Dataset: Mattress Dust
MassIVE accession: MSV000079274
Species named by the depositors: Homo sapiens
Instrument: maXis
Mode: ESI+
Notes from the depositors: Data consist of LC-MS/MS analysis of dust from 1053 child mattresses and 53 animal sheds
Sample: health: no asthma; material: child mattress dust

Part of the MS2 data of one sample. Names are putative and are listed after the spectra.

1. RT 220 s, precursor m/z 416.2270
strong (>30%): 159.064 [C7H11O4+] 216.121 [C10H18NO4+]
medium (5-30%): 99.045 [C5H7O2+] 115.040 [C5H7O3+] 116.044 123.117 [C9H15+] 160.064 202.106 [C9H16NO4+] 217.127 416.226 [precursor]
2. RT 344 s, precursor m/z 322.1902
strong (>30%): 136.076 [C8H10NO+] 160.112 [C11H14N+]
medium (5-30%): 108.056 [C5H6N3+] 121.051 137.079 145.088 150.091 [C9H12NO+] 158.095 [C11H12N+] 161.114 171.092 [C11H11N2+]
3. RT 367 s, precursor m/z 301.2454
strong (>30%): 226.216 [C14H28NO+ loss of C2H5NO2]
medium (5-30%): 227.217 284.220 [C16H30NO3+ loss of NH3]
weak (<5%): 228.217
4. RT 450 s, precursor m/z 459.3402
strong (>30%): 326.303 [C20H40NO2+]
medium (5-30%): 282.278 [C18H36NO+] 327.307 328.308 340.283 [C20H38NO3+] 341.286
weak (<5%): 283.278 459.337
5. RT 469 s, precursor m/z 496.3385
strong (>30%): 184.072 [C5H15NO4P+]
medium (5-30%): 104.109 125.001 [C2H6O4P+] 162.991 185.074 258.109 [C8H21NO6P+] 281.298 313.273 [C19H37O3+] 411.178 496.340 [precursor]
6. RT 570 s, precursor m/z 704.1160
strong (>30%): 133.085 144.077 166.088 177.112 188.102 221.137 232.126 333.188 377.214 421.240 [C27H33O4+]

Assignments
1 (416.2270): Likely formula C20H33NO8 ([M+H]+, ion C20H34NO8+).
Structure candidates for C20H33NO8 [M+H]+, most likely first: COC(=O)CCC(=O)OCCN1C(C)(C)CC(OC(=O)CCC(=O)O)CC1(C)C (in silico), p=17%; none of these, p=83%
2 (322.1902): Composition C20H24N3O+; not identified further.
3 (301.2454): Likely formula C16H32N2O3 ([M+H]+, ion C16H33N2O3+). Likely class: Carboxylic acids and derivatives. (p = 1.00).
Structure candidates for C16H32N2O3 [M+H]+, most likely first: 2-[2-(dodecanoylamino)ethylamino]acetic acid, CCCCCCCCCCCC(=O)NCCNCC(=O)O, p=15%; none of these, p=85%
4 (459.3402): Likely formula C24H46N2O6 ([M+H]+, ion C24H47N2O6+). Likely class: Carboxylic acids and derivatives. (p = 0.97).
Structure candidates for C24H46N2O6 [M+H]+, most likely first: CCCCCCCCCCCCCCCC(=O)N(CCO)CCN(CC(=O)O)CC(=O)O, p=48%; none of these, p=52%
5 (496.3385): [M]+ of C24H51NO7P. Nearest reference: LPC 16:0; the fit is partial. (lysophosphatidylcholine)
6 (704.1160): Precursor ion composition C29H33BrF2NO12+; no structure assigned.
